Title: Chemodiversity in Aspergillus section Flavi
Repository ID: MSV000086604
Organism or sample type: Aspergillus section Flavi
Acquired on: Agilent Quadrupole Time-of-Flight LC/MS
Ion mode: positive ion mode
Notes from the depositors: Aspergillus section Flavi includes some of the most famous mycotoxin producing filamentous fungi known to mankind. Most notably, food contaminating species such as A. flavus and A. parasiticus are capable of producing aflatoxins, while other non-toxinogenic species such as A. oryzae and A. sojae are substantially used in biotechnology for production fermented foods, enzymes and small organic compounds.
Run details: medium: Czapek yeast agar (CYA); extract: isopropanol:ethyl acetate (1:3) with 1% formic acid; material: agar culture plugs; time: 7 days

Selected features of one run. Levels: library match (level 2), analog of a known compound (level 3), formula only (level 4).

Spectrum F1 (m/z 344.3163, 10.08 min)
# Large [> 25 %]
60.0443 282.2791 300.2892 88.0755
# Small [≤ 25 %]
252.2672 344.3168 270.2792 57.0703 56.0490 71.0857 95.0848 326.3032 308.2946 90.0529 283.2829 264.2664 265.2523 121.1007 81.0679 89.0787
The ion is C20H42NO3+. Estimated probability 0.98.
Peak formulas, by exact mass: m/z 56.0490 C3H6N+; m/z 57.0703 C4H9+; m/z 60.0443 C2H6NO+; m/z 71.0857 C5H11+; m/z 88.0755 C4H10NO+; m/z 95.0848 C7H11+; m/z 252.2672 C17H34N+ loss of C3H8O3; m/z 270.2792 C17H36NO+ loss of C3H6O2; m/z 282.2791 C18H36NO+ loss of C2H6O2; m/z 300.2892 C18H38NO2+ loss of C2H4O; m/z 308.2946 C20H38NO+ loss of 2 H2O; m/z 326.3032 C20H40NO2+ loss of H2O; m/z 344.3168 C20H42NO3+ precursor
Ranked candidates for C20H41NO3 [M+H]+: 4-(hydroxymethyl)-2-methyl-6-tetradecyl-1,3-oxazinan-5-ol, CCCCCCCCCCCCCCC1OC(C)NC(CO)C1O 39%; other 61%

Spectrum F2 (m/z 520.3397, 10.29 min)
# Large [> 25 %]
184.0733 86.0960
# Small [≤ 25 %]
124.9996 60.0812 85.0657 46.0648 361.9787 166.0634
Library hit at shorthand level: LPC 18:2 | C26H50NO7P | [M+H]+.
Peak formulas, by exact mass: m/z 86.0960 C5H12N+; m/z 124.9996 C2H6O4P+; m/z 184.0733 C5H15NO4P+

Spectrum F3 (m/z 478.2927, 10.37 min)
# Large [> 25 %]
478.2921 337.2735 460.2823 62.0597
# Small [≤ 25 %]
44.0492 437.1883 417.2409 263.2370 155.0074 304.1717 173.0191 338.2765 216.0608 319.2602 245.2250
[M+H]+ of LPE 18:2, C23H44NO7P (rule-based lipid annotation).
Peak formulas, by exact mass: m/z 44.0492 C2H6N+; m/z 62.0597 C2H8NO+; m/z 263.2370 C18H31O+; m/z 337.2735 C21H37O3+; m/z 417.2409 C21H38O6P+ loss of C2H7NO; m/z 460.2823 C23H43NO6P+ loss of H2O; m/z 478.2921 C23H45NO7P+ precursor

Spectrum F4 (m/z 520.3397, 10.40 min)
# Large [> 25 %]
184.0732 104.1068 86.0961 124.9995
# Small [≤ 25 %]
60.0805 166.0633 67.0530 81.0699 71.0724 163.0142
lysophosphatidylcholine; LPC 18:2; C26H50NO7P; [M+H]+.
Peak formulas, by exact mass: m/z 60.0805 C3H10N+; m/z 81.0699 C6H9+; m/z 86.0961 C5H12N+; m/z 104.1068 C5H14NO+; m/z 124.9995 C2H6O4P+; m/z 184.0732 C5H15NO4P+

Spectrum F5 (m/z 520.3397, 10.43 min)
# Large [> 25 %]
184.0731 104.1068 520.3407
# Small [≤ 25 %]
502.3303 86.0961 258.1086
Lipid: LPC 18:2 (C26H50NO7P, [M+H]+).
Peak formulas, by exact mass: m/z 86.0961 C5H12N+; m/z 104.1068 C5H14NO+; m/z 184.0731 C5H15NO4P+; m/z 502.3303 C26H49NO6P+ loss of H2O; m/z 520.3407 C26H51NO7P+ precursor

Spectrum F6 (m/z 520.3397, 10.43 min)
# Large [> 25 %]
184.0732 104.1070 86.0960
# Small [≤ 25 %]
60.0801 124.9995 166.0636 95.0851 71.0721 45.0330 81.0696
LPC 18:2, C26H50NO7P, [M+H]+; lysophosphatidylcholine by its class-specific fragments.
Peak formulas, by exact mass: m/z 60.0801 C3H10N+; m/z 86.0960 C5H12N+; m/z 95.0851 C7H11+; m/z 104.1070 C5H14NO+; m/z 124.9995 C2H6O4P+; m/z 184.0732 C5H15NO4P+

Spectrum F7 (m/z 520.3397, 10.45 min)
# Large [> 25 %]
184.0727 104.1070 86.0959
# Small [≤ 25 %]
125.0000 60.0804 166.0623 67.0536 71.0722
lysophosphatidylcholine; LPC 18:2; C26H50NO7P; [M+H]+.
Peak formulas, by exact mass: m/z 60.0804 C3H10N+; m/z 67.0536 C5H7+; m/z 86.0959 C5H12N+; m/z 104.1070 C5H14NO+; m/z 125.0000 C2H6O4P+; m/z 166.0623 C5H13NO3P+; m/z 184.0727 C5H15NO4P+

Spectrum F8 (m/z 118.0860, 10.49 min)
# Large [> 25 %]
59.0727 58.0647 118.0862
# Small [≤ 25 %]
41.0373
The ion is C5H12NO2+. Estimated probability 1.00.
Peak formulas, by exact mass: m/z 58.0647 C3H8N+ loss of C2H4O2; m/z 118.0862 C5H12NO2+ precursor

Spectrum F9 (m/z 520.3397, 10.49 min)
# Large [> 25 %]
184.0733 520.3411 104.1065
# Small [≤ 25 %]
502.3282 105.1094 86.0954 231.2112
Level 3: LPC 18:2 | C26H50NO7P | [M+H]+.
Peak formulas, by exact mass: m/z 86.0954 C5H12N+; m/z 104.1065 C5H14NO+; m/z 184.0733 C5H15NO4P+; m/z 502.3282 C26H49NO6P+ loss of H2O; m/z 520.3411 C26H51NO7P+ precursor

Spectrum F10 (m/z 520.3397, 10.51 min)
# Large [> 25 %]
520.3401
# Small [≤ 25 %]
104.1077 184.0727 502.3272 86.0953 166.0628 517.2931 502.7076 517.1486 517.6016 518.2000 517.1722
Level 3: LPC 18:2 | C26H50NO7P | [M+H]+.
Peak formulas, by exact mass: m/z 86.0953 C5H12N+; m/z 166.0628 C5H13NO3P+; m/z 184.0727 C5H15NO4P+; m/z 502.3272 C26H49NO6P+ loss of H2O; m/z 520.3401 C26H51NO7P+ precursor

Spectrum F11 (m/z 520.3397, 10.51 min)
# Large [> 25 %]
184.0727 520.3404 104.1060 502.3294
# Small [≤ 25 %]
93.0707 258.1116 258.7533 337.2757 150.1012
Level 3: LPC 18:2 | C26H50NO7P | [M+H]+.
Peak formulas, by exact mass: m/z 104.1060 C5H14NO+; m/z 184.0727 C5H15NO4P+; m/z 258.1116 C15H16NO3+; m/z 502.3294 C26H49NO6P+ loss of H2O; m/z 520.3404 C26H51NO7P+ precursor

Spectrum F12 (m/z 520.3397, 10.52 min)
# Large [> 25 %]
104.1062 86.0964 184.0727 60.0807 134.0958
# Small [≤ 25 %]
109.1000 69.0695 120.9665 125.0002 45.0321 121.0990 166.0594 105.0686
Lipid: LPC 18:2 (C26H50NO7P, [M+H]+).
Peak formulas, by exact mass: m/z 60.0807 C3H10N+; m/z 69.0695 C5H9+; m/z 86.0964 C5H12N+; m/z 104.1062 C5H14NO+; m/z 105.0686 C8H9+; m/z 109.1000 C8H13+; m/z 125.0002 C2H6O4P+; m/z 134.0958 C9H12N+; m/z 184.0727 C5H15NO4P+

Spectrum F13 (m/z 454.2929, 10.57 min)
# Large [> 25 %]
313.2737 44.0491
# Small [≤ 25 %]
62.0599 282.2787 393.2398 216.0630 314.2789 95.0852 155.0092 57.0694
Level 3: LPE 16:0 | C21H44NO7P | [M+H]+.
Peak formulas, by exact mass: m/z 44.0491 C2H6N+; m/z 62.0599 C2H8NO+; m/z 216.0630 C5H15NO6P+; m/z 282.2787 C18H36NO+; m/z 313.2737 C19H37O3+; m/z 393.2398 C19H38O6P+ loss of C2H7NO

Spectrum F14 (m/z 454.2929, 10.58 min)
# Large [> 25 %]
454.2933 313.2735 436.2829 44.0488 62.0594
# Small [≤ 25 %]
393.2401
Fragments are those of a lysophosphatidylethanolamine. Mass fits LPE 16:0, C21H44NO7P, as [M+H]+.
Peak formulas, by exact mass: m/z 44.0488 C2H6N+; m/z 62.0594 C2H8NO+; m/z 313.2735 C19H37O3+; m/z 393.2401 C19H38O6P+ loss of C2H7NO; m/z 436.2829 C21H43NO6P+ loss of H2O; m/z 454.2933 C21H45NO7P+ precursor

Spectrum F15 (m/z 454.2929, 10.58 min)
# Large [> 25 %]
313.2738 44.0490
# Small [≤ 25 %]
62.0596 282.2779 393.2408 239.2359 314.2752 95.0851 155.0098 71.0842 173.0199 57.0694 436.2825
LPE 16:0, C21H44NO7P, [M+H]+; lysophosphatidylethanolamine by its class-specific fragments.
Peak formulas, by exact mass: m/z 44.0490 C2H6N+; m/z 62.0596 C2H8NO+; m/z 95.0851 C7H11+; m/z 239.2359 C16H31O+; m/z 282.2779 C18H36NO+; m/z 313.2738 C19H37O3+; m/z 393.2408 C19H38O6P+ loss of C2H7NO

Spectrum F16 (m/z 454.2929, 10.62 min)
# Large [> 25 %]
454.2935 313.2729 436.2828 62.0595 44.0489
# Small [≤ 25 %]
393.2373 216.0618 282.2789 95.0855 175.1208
[M+H]+ of LPE 16:0, C21H44NO7P (rule-based lipid annotation). Branching and the place of the chain on the backbone are not determined.
Peak formulas, by exact mass: m/z 44.0489 C2H6N+; m/z 62.0595 C2H8NO+; m/z 95.0855 C7H11+; m/z 216.0618 C5H15NO6P+; m/z 282.2789 C18H36NO+; m/z 313.2729 C19H37O3+; m/z 393.2373 C19H38O6P+ loss of C2H7NO; m/z 436.2828 C21H43NO6P+ loss of H2O; m/z 454.2935 C21H45NO7P+ precursor

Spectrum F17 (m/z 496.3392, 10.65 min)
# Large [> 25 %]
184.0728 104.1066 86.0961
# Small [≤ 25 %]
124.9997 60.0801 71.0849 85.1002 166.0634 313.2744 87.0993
LPC 16:0, C24H50NO7P, [M+H]+; lysophosphatidylcholine by its class-specific fragments. Branching and the place of the chain on the backbone are not determined.
Peak formulas, by exact mass: m/z 60.0801 C3H10N+; m/z 71.0849 C5H11+; m/z 86.0961 C5H12N+; m/z 104.1066 C5H14NO+; m/z 124.9997 C2H6O4P+; m/z 184.0728 C5H15NO4P+

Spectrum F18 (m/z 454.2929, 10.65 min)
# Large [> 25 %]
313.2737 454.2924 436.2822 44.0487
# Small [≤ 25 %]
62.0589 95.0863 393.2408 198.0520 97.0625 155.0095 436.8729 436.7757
Fragments are those of a lysophosphatidylethanolamine. Mass fits LPE 16:0, C21H44NO7P, as [M+H]+.
Peak formulas, by exact mass: m/z 44.0487 C2H6N+; m/z 62.0589 C2H8NO+; m/z 155.0095 C3H8O5P+; m/z 198.0520 C5H13NO5P+; m/z 313.2737 C19H37O3+; m/z 393.2408 C19H38O6P+ loss of C2H7NO; m/z 436.2822 C21H43NO6P+ loss of H2O; m/z 454.2924 C21H45NO7P+ precursor

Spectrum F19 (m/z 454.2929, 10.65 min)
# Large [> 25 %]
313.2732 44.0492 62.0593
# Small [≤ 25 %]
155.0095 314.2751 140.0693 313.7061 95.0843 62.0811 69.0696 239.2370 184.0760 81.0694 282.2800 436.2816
LPE 16:0, C21H44NO7P, [M+H]+; lysophosphatidylethanolamine by its class-specific fragments.
Peak formulas, by exact mass: m/z 44.0492 C2H6N+; m/z 62.0593 C2H8NO+; m/z 69.0696 C5H9+; m/z 140.0693 C7H10NO2+; m/z 155.0095 C3H8O5P+; m/z 239.2370 C16H31O+; m/z 313.2732 C19H37O3+

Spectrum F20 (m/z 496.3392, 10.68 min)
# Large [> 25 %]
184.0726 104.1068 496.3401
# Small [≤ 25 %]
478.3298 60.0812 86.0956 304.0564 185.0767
Fragments are those of a lysophosphatidylcholine. Mass fits LPC 16:0, C24H50NO7P, as [M+H]+. The spectrum gives chain length, not branching or attachment site.
Peak formulas, by exact mass: m/z 60.0812 C3H10N+; m/z 86.0956 C5H12N+; m/z 104.1068 C5H14NO+; m/z 184.0726 C5H15NO4P+; m/z 478.3298 C24H49NO6P+ loss of H2O; m/z 496.3401 C24H51NO7P+ precursor

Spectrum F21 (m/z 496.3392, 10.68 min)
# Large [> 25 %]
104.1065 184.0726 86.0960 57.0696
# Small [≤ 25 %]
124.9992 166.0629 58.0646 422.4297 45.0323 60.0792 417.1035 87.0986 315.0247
Fragments are those of a lysophosphatidylcholine. Mass fits LPC 16:0, C24H50NO7P, as [M+H]+.
Peak formulas, by exact mass: m/z 57.0696 C4H9+; m/z 58.0646 C3H8N+; m/z 86.0960 C5H12N+; m/z 104.1065 C5H14NO+; m/z 124.9992 C2H6O4P+; m/z 166.0629 C5H13NO3P+; m/z 184.0726 C5H15NO4P+

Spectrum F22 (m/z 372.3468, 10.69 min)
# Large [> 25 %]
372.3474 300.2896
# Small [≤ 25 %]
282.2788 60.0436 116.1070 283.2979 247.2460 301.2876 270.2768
Ion formula probably C22H46NO3+. Estimated probability 0.74.
Peak formulas, by exact mass: m/z 60.0436 C2H6NO+; m/z 116.1070 C6H14NO+; m/z 270.2768 C17H36NO+; m/z 282.2788 C18H36NO+ loss of C4H10O2; m/z 283.2979 C19H39O+ loss of C3H7NO2; m/z 300.2896 C18H38NO2+ loss of C4H8O; m/z 301.2876 C22H37+ loss of H9NO3; m/z 372.3474 C22H46NO3+ precursor
